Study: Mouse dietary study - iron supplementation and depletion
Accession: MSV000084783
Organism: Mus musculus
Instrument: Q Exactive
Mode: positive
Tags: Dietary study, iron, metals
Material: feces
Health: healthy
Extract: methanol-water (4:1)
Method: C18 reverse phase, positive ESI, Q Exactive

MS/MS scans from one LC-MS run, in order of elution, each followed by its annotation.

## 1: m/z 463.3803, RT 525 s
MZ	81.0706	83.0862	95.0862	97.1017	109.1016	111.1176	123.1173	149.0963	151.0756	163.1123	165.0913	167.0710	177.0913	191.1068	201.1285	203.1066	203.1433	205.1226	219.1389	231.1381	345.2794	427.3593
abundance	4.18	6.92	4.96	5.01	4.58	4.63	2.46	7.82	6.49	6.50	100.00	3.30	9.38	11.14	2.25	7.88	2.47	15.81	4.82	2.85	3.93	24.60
ann	C6H9+	C6H11+	C7H11+	C7H13+	C8H13+	C8H15+	-	C10H13O+	C9H11O2+	C11H15O+	C10H13O2+	-	C11H13O2+	C12H15O2+	-	C13H15O2+	-	C13H17O2+	C14H19O2+	-	-	C29H47O2+ (loss of 2 H2O)
Likely formula C29H50O4 ([M+H]+, ion C29H51O4+). Likely class: Prenol lipids. (p = 0.97).
Structure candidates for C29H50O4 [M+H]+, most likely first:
  Cc1c(C)c2c(c(C)c1O)CCC(C)(CCCC(C)CCCC(C)(O)CCCC(C)(C)O)O2, p=0.24
  Cc1c(C)c2c(c(C)c1O)CCC(C)(CCCC(C)CC(O)CC(C)CCCC(C)(C)O)O2, p=0.09
  not listed, p=0.67

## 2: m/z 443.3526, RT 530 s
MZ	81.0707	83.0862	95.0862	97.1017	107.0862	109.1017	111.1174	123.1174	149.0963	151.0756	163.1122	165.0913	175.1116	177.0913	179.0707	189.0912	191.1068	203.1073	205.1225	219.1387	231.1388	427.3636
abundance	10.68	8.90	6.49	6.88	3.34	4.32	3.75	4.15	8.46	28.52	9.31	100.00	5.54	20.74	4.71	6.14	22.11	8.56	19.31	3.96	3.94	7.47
ann	C6H9+	C6H11+	C7H11+	C7H13+	-	C8H13+	-	C9H15+	C10H13O+	C9H11O2+	C11H15O+	C10H13O2+	C12H15O+	C11H13O2+	C10H11O3+	C12H13O2+	C12H15O2+	C13H15O2+	C13H17O2+	-	-	-
Best ion formula, uncertain: C29H47O3+. (p = 0.89)

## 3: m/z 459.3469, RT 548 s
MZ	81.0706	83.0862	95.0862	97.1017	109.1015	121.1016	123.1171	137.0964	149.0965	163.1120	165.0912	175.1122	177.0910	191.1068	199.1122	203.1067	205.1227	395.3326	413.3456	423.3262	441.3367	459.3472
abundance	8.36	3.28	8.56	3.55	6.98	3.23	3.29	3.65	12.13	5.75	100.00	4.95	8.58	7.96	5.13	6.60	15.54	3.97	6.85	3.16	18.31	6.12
ann	C6H9+	-	C7H11+	-	C8H13+	-	-	-	C10H13O+	C11H15O+	C10H13O2+	C12H15O+	C11H13O2+	C12H15O2+	C14H15O+	C13H15O2+	C13H17O2+	-	-	-	C29H45O3+ (loss of H2O)	C29H47O4+ (precursor)
Ion formula C29H47O4+; adduct and structure open. Likely class: Prenol lipids. (p = 1.00)

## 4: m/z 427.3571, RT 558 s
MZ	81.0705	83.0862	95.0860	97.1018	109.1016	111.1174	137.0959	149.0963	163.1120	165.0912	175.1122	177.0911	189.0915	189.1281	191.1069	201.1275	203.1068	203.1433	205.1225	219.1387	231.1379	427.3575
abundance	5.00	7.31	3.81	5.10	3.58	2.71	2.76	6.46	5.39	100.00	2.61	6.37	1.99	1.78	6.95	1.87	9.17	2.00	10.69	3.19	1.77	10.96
ann	C6H9+	C6H11+	-	C7H13+	-	-	-	C10H13O+	C11H15O+	C10H13O2+	-	C11H13O2+	-	-	C12H15O2+	-	C13H15O2+	-	C13H17O2+	-	-	C29H47O2+ (precursor)
Ion formula C29H47O2+; adduct and structure open. (p = 1.00)

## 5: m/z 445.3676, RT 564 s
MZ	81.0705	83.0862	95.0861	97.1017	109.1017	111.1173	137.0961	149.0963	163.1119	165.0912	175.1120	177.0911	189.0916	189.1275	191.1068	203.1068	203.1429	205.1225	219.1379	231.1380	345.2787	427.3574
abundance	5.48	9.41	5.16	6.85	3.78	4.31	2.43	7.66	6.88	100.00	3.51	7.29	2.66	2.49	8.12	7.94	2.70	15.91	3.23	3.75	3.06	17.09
ann	C6H9+	C6H11+	C7H11+	C7H13+	-	C8H15+	-	C10H13O+	C11H15O+	C10H13O2+	-	C11H13O2+	-	-	C12H15O2+	C13H15O2+	-	C13H17O2+	-	-	-	C29H47O2+ (loss of H2O)
Ion formula C29H49O3+; adduct and structure open. Likely class: Prenol lipids. (p = 1.00)
